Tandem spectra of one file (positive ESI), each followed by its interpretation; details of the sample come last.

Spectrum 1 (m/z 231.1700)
86.0962 : 100 = C5H12N+ (loss of C6H11NO3)
87.1004 : 5
105.0318 : 3
107.0385 : 2
110.0635 : 3
118.0884 : 3
126.0883 : 3
129.1040 : 6
130.0884 : 2
165.1226 : 4
167.9730 : 3
173.0683 : 3
178.9870 : 3
179.0459 : 3
207.1752 : 3
209.0602 : 5
213.1580 : 2
215.0228 : 5
215.1337 : 3
216.0359 : 4
218.0686 : 4
231.1711 : 63 = C11H23N2O3+ precursor
C11H23N2O3+; most likely C11H22N2O3 as [M+H]+. No structure assigned. Class: Carboxylic acids and derivatives. tR 0.7 min.

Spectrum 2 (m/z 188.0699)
89.0058 : 7
90.9679 : 5
109.0653 : 5
110.9845 : 6
111.0468 : 7
114.0873 : 5
118.0644 : 23 = C8H8N+ (loss of C3H2O2)
119.0663 : 6
121.0981 : 5
127.0690 : 5
128.1116 : 5
135.9406 : 6
141.0880 : 17
145.1102 : 7
146.0266 : 6
146.0602 : 73 = C9H8NO+ (loss of C2H2O)
146.9728 : 10
149.0907 : 7
153.0196 : 10
160.9684 : 5
186.0535 : 6
188.0694 : 100 = C11H10NO2+ precursor
Composition C11H10NO2+; not identified further. tR 0.9 min.

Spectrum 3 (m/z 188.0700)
118.0645 : 15 = C8H8N+ (loss of C3H2O2)
119.9701 : 4
128.0453 : 4
129.0528 : 3
132.0987 : 4
141.0900 : 3
141.1485 : 4
142.0962 : 4
143.0692 : 6
144.0844 : 12
146.0602 : 48 = C9H8NO+ (loss of C2H2O)
147.0638 : 4
152.0690 : 6
155.0263 : 5
155.0575 : 4
159.0647 : 3
163.9695 : 3
169.0851 : 7
170.0615 : 6
171.1494 : 5
179.0558 : 4
188.0701 : 100 = C11H10NO2+ precursor
Composition C11H10NO2+; not identified further. tR 0.9 min.

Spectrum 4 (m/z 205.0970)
115.0532 : 2 = C9H7+ (loss of C2H6N2O2)
118.0392 : 1
118.0655 : 10 = C8H8N+ (loss of C3H5NO2)
120.0831 : 2
130.0661 : 4
132.0804 : 9 = C9H10N+ (loss of C2H3NO2)
136.0772 : 2
140.0394 : 2
143.0718 : 6
144.0802 : 4 = C10H10N+ (loss of CH3NO2)
146.0601 : 44 = C9H8NO+ (loss of C2H5NO)
147.0622 : 6
148.0540 : 2
155.0605 : 2
159.0894 : 11
160.0464 : 2
160.0783 : 2
160.9905 : 2
170.0589 : 7 = C11H8NO+ (loss of H2O + NH3)
188.0701 : 100 = C11H10NO2+ (loss of NH3)
189.0705 : 11
205.0965 : 17 = C11H13N2O2+ precursor
[M+H]+, C11H12N2O2, NC(Cc1c[nH]c2ccccc12)C(=O)O, Tryptophan [level 2] Alternative with the same formula: O=C(O)CNCc1c[nH]c2ccccc12. Class: Organoheterocyclic compounds > Indoles and derivatives. tR 0.9 min.

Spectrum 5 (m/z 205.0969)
105.0327 : 1
109.0612 : 2
115.0533 : 2
118.0662 : 8
119.0697 : 2
130.0630 : 2
132.0828 : 3
142.0649 : 4 = C10H8N+ (loss of CH5NO2)
144.0513 : 2
144.0782 : 6
146.0269 : 1
146.0579 : 38
147.0632 : 4
159.0938 : 7
160.0770 : 3
160.0989 : 3
170.0589 : 3 = C11H8NO+ (loss of H2O + NH3)
171.0694 : 2
187.0947 : 2
188.0693 : 100 = C11H10NO2+ (loss of NH3)
189.0731 : 10
205.0964 : 20 = C11H13N2O2+ precursor
C11H12N2O2, seen as [M+H]+. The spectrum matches Tryptophan, NC(Cc1c[nH]c2ccccc12)C(=O)O (MSI level 2). Ambiguous: O=C(O)CNCc1c[nH]c2ccccc12 fits too. tR 0.9 min.

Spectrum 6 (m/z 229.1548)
86.0965 : 55 = C5H12N+ (loss of C6H9NO3)
95.0374 : 5
105.0284 : 3
115.0369 : 4
116.0332 : 3
116.0693 : 97 = C5H10NO2+ (loss of C6H11NO)
117.0719 : 4
126.0338 : 4
131.1047 : 3
149.0576 : 16
159.9617 : 4
163.0241 : 3
165.0720 : 4
173.1237 : 6
174.0758 : 4
179.0054 : 3
186.9694 : 5
189.0855 : 4
203.1275 : 3
205.9995 : 6
217.0728 : 6
229.1530 : 100 = C11H21N2O3+ precursor
C11H21N2O3+; most likely C11H20N2O3 as [M+H]+. No structure assigned. Class: Carboxylic acids and derivatives. tR 1.0 min.
Possible structures for C11H20N2O3 [M+H]+ (probability): H-Ile-Pro-OH, CCC(C)C(N)C(=O)N1CCCC1C(=O)O: 0.21 | Leucylproline, CC(C)CC(N)C(=O)N1CCCC1C(=O)O: 0.07 | something else: 0.72

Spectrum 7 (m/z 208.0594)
93.0213 : 1
116.0516 : 2
134.0597 : 3
141.8624 : 1
144.0425 : 5
148.0382 : 2
162.0545 : 100 = C9H8NO2+ (loss of CH2O2)
163.0578 : 11
190.0481 : 22
191.0537 : 2
208.0598 : 18 = C10H10NO4+ precursor
C10H10NO4+; most likely C10H9NO4 as [M+H]+. No structure assigned. tR 1.6 min.
Possible structures for C10H9NO4 [M+H]+ (probability): 2-(6-hydroxy-2-oxo-1,3-dihydroindol-3-yl)acetic acid, O=C(O)CC1C(=O)Nc2cc(O)ccc21: 0.08 | 2-(7-hydroxy-2-oxo-1,3-dihydroindol-3-yl)acetic acid, O=C(O)CC1C(=O)Nc2c(O)cccc21: 0.07 | 2-(5-hydroxy-2-oxo-1,3-dihydroindol-3-yl)acetic acid, O=C(O)CC1C(=O)Nc2ccc(O)cc21 (in silico): 0.05 | something else: 0.80

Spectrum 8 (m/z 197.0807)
112.0272 : 6
125.0198 : 8
125.0363 : 16
125.0592 : 31 = C7H9O2+ (loss of C3H4O2)
134.0371 : 6
136.1140 : 13
149.0549 : 7
150.8830 : 7
151.0383 : 100 = C8H7O3+ (loss of C2H6O)
152.0480 : 9
153.1366 : 34
155.0655 : 5
158.0193 : 8
161.0997 : 6
169.0009 : 8
174.9729 : 11
176.9883 : 7
179.0700 : 46 = C10H11O3+ (loss of H2O)
180.0659 : 7
181.0890 : 12
183.0415 : 8
197.0795 : 73 = C10H13O4+ precursor
Composition C10H13O4+; not identified further. tR 2.0 min.
Possible structures for C10H12O4 [M+H]+ (probability): beta-Hydroxypropiovanillone, COc1cc(C(=O)CCO)ccc1O: 0.10 | something else: 0.90

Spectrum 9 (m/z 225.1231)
80.0481 : 3
84.0809 : 3 = C5H10N+ (loss of C6H7NO3)
97.0898 : 3
105.0327 : 5 = C7H5O+ (loss of C4H12N2O2)
106.0400 : 3 = C7H6O+•
121.9810 : 3
122.0215 : 4
134.0957 : 6 = C9H12N+ (loss of C2H5NO3)
136.1113 : 32 = C9H14N+ (loss of C2H3NO3)
152.0332 : 10 = C7H6NO3+ (loss of C4H11N)
153.1377 : 8 = C9H17N2+ (loss of C2O3)
157.0599 : 3 = C6H9N2O3+ (loss of C5H8)
162.0950 : 3
163.1221 : 7 = C10H15N2+ (loss of CH2O3)
180.1027 : 4
181.1317 : 26
182.1326 : 4
189.9581 : 3
207.1150 : 2
207.1397 : 3
223.0831 : 3
225.1220 : 100 = C11H17N2O3+ precursor
Composition C11H17N2O3+; not identified further. tR 2.0 min.
Possible structures for C11H16N2O3 [M+H]+ (probability): 12-oxo-1,11-diazaspiro[5.6]dodec-8-ene-1-carboxylic acid, O=C(O)N1CCCCC12CC=CCNC2=O: 0.06 | O=C(O)C(=O)NC=C1CCCN2CCCC12 (in silico): 0.05 | O=C1CN(C(=O)O)C2(CC2)C2CCCCN12: 0.04 | something else: 0.85

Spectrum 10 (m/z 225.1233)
84.0800 : 3 = C5H10N+ (loss of C6H7NO3)
86.0969 : 7 = C5H12N+ (loss of C6H5NO3)
122.0241 : 3 = C6H4NO2+ (loss of C5H13NO)
134.0977 : 8
136.1121 : 41 = C9H14N+ (loss of C2H3NO3)
137.1160 : 3
140.0339 : 3 = C6H6NO3+ (loss of C5H11N)
146.0977 : 2
150.0574 : 3
152.0352 : 3
153.1387 : 12 = C9H17N2+ (loss of C2O3)
154.0233 : 3
162.0938 : 5
163.1259 : 2
181.1330 : 25 = C10H17N2O+ (loss of CO2)
182.1360 : 6
189.1015 : 6 = C11H13N2O+ (loss of 2 H2O)
190.0906 : 3
207.1093 : 2
208.0944 : 3
214.0750 : 3
225.1231 : 100 = C11H17N2O3+ precursor
C11H17N2O3+; most likely C11H16N2O3 as [M+H]+. No structure assigned. tR 2.0 min.
Possible structures for C11H16N2O3 [M+H]+ (probability): NCCCCCn1c(C=O)ccc1C(=O)O (in silico): 0.12 | something else: 0.88

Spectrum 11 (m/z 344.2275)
89.0588 : 35 = C4H9O2+ (piece *CCOCCO)
105.0327 : 23 = C7H5O+
106.0359 : 3
131.0687 : 5
133.0856 : 26 = C6H13O3+ (piece *CCOCCOCCO)
134.0889 : 5
163.0747 : 78 = C10H11O2+ (loss of C4H23NO6)
164.0781 : 22
177.1103 : 13
178.1173 : 4
185.0817 : 4
187.0765 : 3
201.0811 : 3
221.1413 : 5
239.1445 : 6
283.1754 : 6 = C12H27O7+ (piece *OCCOCCOCCOCCOCCOCCO)
301.1040 : 3
310.1076 : 4
327.2004 : 100 = C14H31O8+ (loss of NH3)
328.0949 : 3
328.2057 : 10
344.2265 : 14 = C14H34NO8+ precursor
C14H30O8, seen as [M+NH4]+; assigned to heptaethylene glycol, OCCOCCOCCOCCOCCOCCOCCO. Class: Organooxygen compounds. tR 2.1 min.
Possible structures for C14H30O8 [M+NH4]+ (probability): heptaethylene glycol, OCCOCCOCCOCCOCCOCCOCCO: 0.91 | something else: 0.09

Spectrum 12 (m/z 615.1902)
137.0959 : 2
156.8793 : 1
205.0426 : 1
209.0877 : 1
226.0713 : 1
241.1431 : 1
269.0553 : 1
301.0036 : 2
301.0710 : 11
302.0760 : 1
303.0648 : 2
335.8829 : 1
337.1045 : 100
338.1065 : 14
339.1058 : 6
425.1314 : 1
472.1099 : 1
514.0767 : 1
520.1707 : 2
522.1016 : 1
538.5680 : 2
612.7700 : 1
No annotation. tR 2.2 min.

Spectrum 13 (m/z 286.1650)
126.0554 : 3
128.0725 : 9
131.0524 : 3
144.0656 : 19 = C6H10NO3+ (loss of C8H14O2)
150.0588 : 3
161.0603 : 2
163.0771 : 5
167.0728 : 7
168.0762 : 2
172.0598 : 100 = C7H10NO4+ (loss of C7H14O)
173.0629 : 6
209.0791 : 2
213.1120 : 2
214.1230 : 2
220.1446 : 2
230.1203 : 2
232.9451 : 3
235.0960 : 2
240.1573 : 17
246.0618 : 2
257.1107 : 3
286.1682 : 19
C14H24NO5+; most likely C14H23NO5 as [M+H]+. No structure assigned. Class: Carboxylic acids and derivatives. tR 2.3 min.

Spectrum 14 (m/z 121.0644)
77.0368 : 5
79.0530 : 4 = C6H7+ (loss of C2H2O)
93.0702 : 20 = C7H9+ (loss of CO)
95.0516 : 4
96.9931 : 4
103.0531 : 4 = C8H7+ (loss of H2O)
105.0174 : 5
105.0723 : 6
119.0794 : 4
121.0633 : 100 = C8H9O+ precursor
Composition C8H9O+; not identified further. tR 2.4 min.

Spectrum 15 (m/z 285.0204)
92.0490 : 13 = C6H6N+ (piece *c1ccc(N)cc1)
108.0438 : 16 = C6H6NO+ (loss of C4H4ClN3OS)
109.0494 : 1
130.0162 : 4 = C4H5ClN3+ (piece *Nc1ccc(Cl)nn1)
156.0106 : 100 = C6H6NO2S+ (piece *S(=O)(=O)c1ccc(N)cc1)
157.0134 : 8
158.0071 : 2
283.1474 : 2
285.0197 : 56 = C10H10ClN4O2S+ precursor
C10H9ClN4O2S, seen as [M+H]+; assigned to Sulfachloropyridazine, Nc1ccc(S(=O)(=O)Nc2ccc(Cl)nn2)cc1. Class: Benzene and substituted derivatives. tR 2.6 min.
Possible structures for C10H9ClN4O2S [M+H]+ (probability): Sulfachloropyridazine, Nc1ccc(S(=O)(=O)Nc2ccc(Cl)nn2)cc1: 0.91 | Sulfaclozine, Nc1ccc(S(=O)(=O)Nc2cncc(Cl)n2)cc1: 0.04 | something else: 0.05

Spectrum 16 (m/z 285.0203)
92.0496 : 11 = C6H6N+ (loss of C4H4ClN3O2S)
108.0436 : 19 = C6H6NO+ (loss of C4H4ClN3OS)
110.0589 : 1 = C6H8NO+ (loss of C4H2ClN3OS)
120.0569 : 1
130.0160 : 3 = C4H5ClN3+ (loss of C6H5NO2S)
155.9658 : 1
156.0107 : 100 = C6H6NO2S+ (loss of C4H4ClN3)
157.0125 : 6
158.0063 : 3
283.1514 : 3
285.0201 : 54 = C10H10ClN4O2S+ precursor
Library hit: Sulfachloropyridazine; C10H9ClN4O2S; [M+H]+; Nc1ccc(S(=O)(=O)Nc2ccc(Cl)nn2)cc1. Alternative with the same formula: Sulfaclozine (Nc1ccc(S(=O)(=O)Nc2cncc(Cl)n2)cc1). (Benzenoids > Benzene and substituted derivatives). tR 2.6 min.

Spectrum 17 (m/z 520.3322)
89.0592 : 57 = C4H9O2+
133.0851 : 52 = C6H13O3+
168.0574 : 4
177.1124 : 14 = C8H17O4+
206.1201 : 8
207.1311 : 4
221.1353 : 11
237.1531 : 4
265.1354 : 5
265.1649 : 7 = C12H25O6+
267.1610 : 12 = C18H21NO+•
281.1318 : 8
309.1917 : 7
337.1045 : 6
425.2446 : 6
459.2795 : 8 = C20H43O11+ (loss of C2H7NO)
485.3154 : 4
500.2473 : 4
503.3040 : 98 = C22H47O12+ (loss of NH3)
504.3017 : 20 = C21H46NO12+ (loss of CH4)
518.2526 : 7
520.3295 : 100 = C22H50NO12+ precursor
Composition C22H50NO12+; not identified further. Class: Organooxygen compounds. tR 2.6 min.

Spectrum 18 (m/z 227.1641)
81.0692 : 4 = C6H9+ (loss of C7H14O3)
99.0416 : 4
107.0852 : 4
109.0629 : 4
109.1008 : 21 = C8H13+ (loss of C5H10O3)
121.1012 : 6 = C9H13+ (loss of C4H10O3)
123.0806 : 17 = C8H11O+ (loss of C5H12O2)
125.0957 : 19 = C8H13O+ (loss of C5H10O2)
127.0747 : 5 = C7H11O2+ (loss of C6H12O)
127.1114 : 40 = C8H15O+ (loss of C5H8O2)
133.1003 : 6 = C10H13+ (loss of C3H10O3)
135.0791 : 4
149.1332 : 9
151.1116 : 29 = C10H15O+ (loss of C3H8O2)
152.1146 : 5
167.1436 : 5
169.1205 : 9
173.1318 : 10 = C13H17+ (loss of 3 H2O)
191.1439 : 14
209.1534 : 100 = C13H21O2+ (loss of H2O)
210.1584 : 5
227.1641 : 39 = C13H23O3+ precursor
C13H23O3+; most likely C13H22O3 as [M+H]+. No structure assigned. tR 2.8 min.
Possible structures for C13H22O3 [M+H]+ (probability): 6,6-dimethyl-2,5,10-undecanetrione, CC(=O)CCCC(C)(C)C(=O)CCC(C)=O: 0.19 | something else: 0.81

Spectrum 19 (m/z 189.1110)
81.0709 : 3
83.0865 : 8
91.0511 : 1
97.1003 : 32 = C7H13+ (loss of C2H4O4)
98.1020 : 3
106.9062 : 1
107.0849 : 8 = C8H11+ (loss of CH6O4)
111.0778 : 1
117.0697 : 3
125.0959 : 53 = C8H13O+ (loss of CH2O2 + H2O)
126.0977 : 2
131.9769 : 1
135.0204 : 2
143.1072 : 5
147.1139 : 1
153.0871 : 1
160.0513 : 1
171.1003 : 25 = C9H15O3+ (loss of H2O)
173.1338 : 1
189.1115 : 100 = C9H17O4+ precursor
C9H16O4, seen as [M+H]+. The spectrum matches Azelaic acid, O=C(O)CCCCCCCC(=O)O (MSI level 2). In shorthand, FA 9:1;O2. tR 3.0 min.

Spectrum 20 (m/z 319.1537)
107.0486 : 14 = C7H7O+
108.0533 : 4
123.0437 : 100 = C7H7O2+ (loss of C11H16O3)
124.0467 : 13
133.0644 : 3
137.0606 : 4
143.0863 : 3
147.0780 : 4
149.0611 : 7
159.0786 : 7
161.0567 : 3
161.0930 : 3
162.0997 : 3
173.0958 : 35 = C12H13O+ (loss of C6H10O4)
174.0999 : 3
281.1525 : 4
283.1326 : 46 = C18H19O3+ (loss of 2 H2O)
284.1349 : 7
301.1417 : 12 = C18H21O4+ (loss of H2O)
303.1354 : 7
304.1141 : 8
319.1529 : 9 = C18H23O5+ precursor
Composition C18H23O5+; not identified further. This ion alone may not settle the call. tR 3.0 min.

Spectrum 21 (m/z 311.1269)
83.0925 : 7
105.0321 : 8
121.0970 : 7
126.0908 : 16
152.1082 : 8
153.0410 : 13
155.0851 : 8 = C12H11+ (loss of C7H8O4)
166.0806 : 9
183.0832 : 13
193.0676 : 13
211.0749 : 100 = C14H11O2+ (loss of C5H8O2)
212.0788 : 17
225.0898 : 25 = C15H13O2+ (loss of C4H6O2)
251.1107 : 9
253.0854 : 20 = C16H13O3+ (loss of C3H6O)
268.1028 : 8
277.1293 : 6
291.1673 : 7
292.0983 : 6
293.1179 : 8
309.1569 : 27
309.1924 : 11
Composition C19H19O4+; not identified further. tR 3.0 min.

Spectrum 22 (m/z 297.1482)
165.0681 : 15
189.0699 : 10
195.0773 : 9
209.0925 : 13
211.0744 : 64 = C14H11O2+ (loss of C5H10O)
219.0809 : 17 = C16H11O+ (loss of C3H10O2)
220.0837 : 9
223.0747 : 29 = C15H11O2+ (loss of C4H10O)
223.1103 : 23 = C16H15O+ (loss of C3H6O2)
224.0764 : 9
225.0868 : 16
233.0955 : 14 = C17H13O+ (loss of C2H8O2)
237.0908 : 82 = C16H13O2+ (loss of C3H8O)
238.0935 : 29
239.1105 : 10
250.1021 : 16
251.1405 : 14
261.1255 : 33 = C19H17O+ (loss of 2 H2O)
262.1287 : 15
279.1367 : 100 = C19H19O2+ (loss of H2O)
280.1409 : 38
297.1465 : 39 = C19H21O3+ precursor
C19H21O3+; most likely C19H20O3 as [M+H]+. No structure assigned. tR 3.1 min.

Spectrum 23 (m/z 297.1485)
165.0711 : 5
178.0760 : 5
191.0845 : 7 = C15H11+ (loss of C4H10O3)
199.0746 : 6 = C13H11O2+ (loss of C6H10O)
211.0743 : 26 = C14H11O2+ (loss of C5H10O)
219.0809 : 14 = C16H11O+ (loss of C3H10O2)
221.0902 : 6
223.0740 : 9 = C15H11O2+ (loss of C4H10O)
223.1097 : 8
225.0910 : 9 = C15H13O2+ (loss of C4H8O)
233.0965 : 7 = C17H13O+ (loss of C2H8O2)
237.0910 : 34 = C16H13O2+ (loss of C3H8O)
238.0925 : 9
239.1071 : 6 = C16H15O2+ (loss of C3H6O)
251.1078 : 7
251.1389 : 6
261.1258 : 28 = C19H17O+ (loss of 2 H2O)
262.1309 : 8
267.0999 : 5 = C17H15O3+ (loss of C2H6)
279.1373 : 100 = C19H19O2+ (loss of H2O)
280.1400 : 23
297.1507 : 40 = C19H21O3+ precursor
Composition C19H21O3+; not identified further. tR 3.1 min.

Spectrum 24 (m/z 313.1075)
105.0331 : 10 = C7H5O+
107.0485 : 8 = C7H7O+
126.0907 : 5
133.0650 : 6 = C9H9O+ (loss of C9H8O4)
149.0590 : 100 = C9H9O2+ (loss of C9H8O3)
150.0646 : 3
165.0685 : 2
173.0585 : 2
179.0873 : 2
202.0777 : 2
210.0664 : 2
211.0779 : 5
221.0940 : 4
225.0875 : 5
234.0701 : 2
249.0889 : 6 = C17H13O2+ (loss of CH2O2 + H2O)
267.1035 : 12
295.0946 : 46 = C18H15O4+ (loss of H2O)
296.1010 : 12
297.1853 : 2
311.1822 : 3
313.1076 : 3 = C18H17O5+ precursor
C18H17O5+; most likely C18H16O5 as [M+H]+. No structure assigned. tR 3.1 min.

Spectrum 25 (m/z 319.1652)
105.0334 : 6 = C7H5O+
134.0586 : 19
135.0674 : 7
136.0750 : 8 = C8H10NO+ (loss of C9H13NO3)
148.0757 : 100 = C9H10NO+ (loss of C8H13NO3)
149.0832 : 11 = C9H11NO+•
166.0856 : 100 = C9H12NO2+ (loss of C8H11NO2)
167.0882 : 17
176.0706 : 12 = C10H10NO2+ (loss of C7H13NO2)
186.0949 : 6
194.0793 : 52
195.0806 : 8
271.1475 : 7
273.1595 : 38 = C16H21N2O2+ (loss of CH2O2)
274.1642 : 16
283.1364 : 8
291.1737 : 30
292.1677 : 6
301.1541 : 76 = C17H21N2O3+ (loss of H2O)
302.0959 : 6
302.1582 : 19
319.1642 : 61 = C17H23N2O4+ precursor
C17H23N2O4+; most likely C17H22N2O4 as [M+H]+. No structure assigned. tR 3.2 min.

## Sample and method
Organism: Homo sapiens
Instrument: maXis
Run details: material: feces
Title: Danone fermentation study
